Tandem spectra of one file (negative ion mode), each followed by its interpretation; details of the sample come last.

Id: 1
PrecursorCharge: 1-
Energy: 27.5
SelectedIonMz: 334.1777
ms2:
  73.0407: 30  # C2H5N2O-
  83.0250: 6  # C3H3N2O-
  91.0552: 9  # C7H7-
  129.1034: 28  # C6H13N2O-
  139.0877: 7  # C7H11N2O-
  141.1037: 6  # C7H13N2O-
  147.0452: 26  # C9H7O2-
  164.0717: 52  # C9H10NO2-
  168.1147: 10  # C8H14N3O-
  169.0982: 16  # C8H13N2O2-
  186.1249: 54  # C8H16N3O2-
  233.1662: 16  # C14H21N2O-
  290.1869: 8  # C16H24N3O2- (CO2 lost)
  334.1777: 100  # precursor
Interpretation: The ion is C17H24N3O4-. (p = 1.00).

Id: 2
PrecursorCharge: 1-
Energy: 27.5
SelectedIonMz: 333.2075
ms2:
  59.0139: 2  # C2H3O2-
  116.9288: 2
  222.0874: 4
  255.1756: 45  # C18H23O- (C2H6O3 lost)
  271.2071: 45  # C19H27O- (CH2O3 lost)
  289.2178: 15  # C19H29O2- (CO2 lost)
  333.2076: 100  # precursor
Interpretation: The ion is C20H29O4-. (p = 0.99).

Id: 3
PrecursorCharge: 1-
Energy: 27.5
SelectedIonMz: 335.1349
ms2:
  57.0345: 4  # C3H5O-
  59.0139: 5  # C2H3O2-
  83.0503: 8  # C5H7O-
  101.0244: 4  # C4H5O3-
  111.0816: 77  # C7H11O-
  129.0923: 4  # C7H13O2-
  153.0922: 9  # C9H13O2-
  173.0818: 100  # C8H13O4-
  187.0975: 8  # C9H15O4-
  197.0820: 23  # C10H13O4-
  215.0929: 10  # C10H15O5-
  275.1141: 10  # C12H19O7- (C2H4O2 lost)
  297.1344: 5
Interpretation: C14H23O9-; most likely C14H24O9 as [M-H]-. No structure assigned. (p = 0.99).
Structure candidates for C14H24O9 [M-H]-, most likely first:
O=C(O)CCCCCCC(=O)OC1OC(CO)C(O)C(O)C1O (in silico) (0.09)
O=C(O)CCCCCCC(=O)OCC1OC(O)C(O)C(O)C1O (in silico) (0.05)
none of these (0.86)

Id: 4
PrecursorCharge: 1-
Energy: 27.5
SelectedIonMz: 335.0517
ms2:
  68.9957: 16  # CF3-
  245.0422: 4
  265.0483: 100  # C14H8F3O2- (CHF3 lost)
  335.0517: 31  # precursor
Interpretation: C15H9F6O2-; most likely C15H10F6O2 as [M-H]-. No structure assigned. (p = 0.92).
Structure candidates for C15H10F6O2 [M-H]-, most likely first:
Bisphenol AF, Oc1ccc(C(c2ccc(O)cc2)(C(F)(F)F)C(F)(F)F)cc1 (0.34)
none of these (0.66)

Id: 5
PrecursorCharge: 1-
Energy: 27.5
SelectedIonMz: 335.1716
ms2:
  59.0139: 100  # C2H3O2-
  71.0138: 45  # C3H3O2-
  85.0295: 11  # C4H5O2-
  89.0244: 48  # C3H5O3-
  95.0139: 4  # C5H3O2-
  101.0244: 23  # C4H5O3-
  113.0245: 18  # C5H5O3-
  119.0350: 22  # C4H7O4-
  155.1079: 38  # C9H15O2-
  179.0559: 5  # C6H11O6-
  335.1714: 10  # precursor
Interpretation: C15H27O8-; most likely C15H28O8 as [M-H]-. No structure assigned. Class: Fatty Acyls. (p = 0.99).

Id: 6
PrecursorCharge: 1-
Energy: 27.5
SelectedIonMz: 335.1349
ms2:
  59.0139: 5  # C2H3O2-
  83.0502: 7  # C5H7O-
  111.0815: 84  # C7H11O-
  132.0454: 9
  153.0921: 10  # C9H13O2-
  173.0818: 100  # C8H13O4-
  187.0974: 8  # C9H15O4-
  197.0820: 23  # C10H13O4-
  215.0927: 11  # C10H15O5-
  275.1137: 9  # C12H19O7- (C2H4O2 lost)
Interpretation: The ion is C14H23O9-. (p = 0.99).

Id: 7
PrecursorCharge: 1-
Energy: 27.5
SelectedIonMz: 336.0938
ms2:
  60.9932: 13  # CHO3-
  88.9881: 73  # C2HO4-
  89.0245: 100  # C3H5O3-
Interpretation: Tentative composition C12H18NO10-. (p = 0.90).

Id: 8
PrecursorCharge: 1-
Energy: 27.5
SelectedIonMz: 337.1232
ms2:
  58.0299: 14  # C2H4NO-
  59.0140: 23  # C2H3O2-
  72.0090: 12  # C2H2NO2-
  98.0613: 16  # C5H8NO-
  99.0564: 35  # C4H7N2O-
  141.0673: 23  # C6H9N2O2-
  147.0453: 39  # C9H7O2-
  164.0718: 72  # C9H10NO2-
  189.0706: 24
  203.1197: 8
  245.1299: 7  # C14H17N2O2- (C2H4O2S lost)
  251.1233: 7
  293.1331: 10  # C15H21N2O2S- (CO2 lost)
  337.1235: 100  # precursor
Interpretation: The ion is C16H21N2O4S-. Class: Carboxylic acids and derivatives. (p = 1.00).

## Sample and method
Species named by the depositors: Manihot esculenta
Mass spectrometer: Q Exactive
Project: Reference metabolome of Manihot esculenta, several tissues, redundant spectra removed
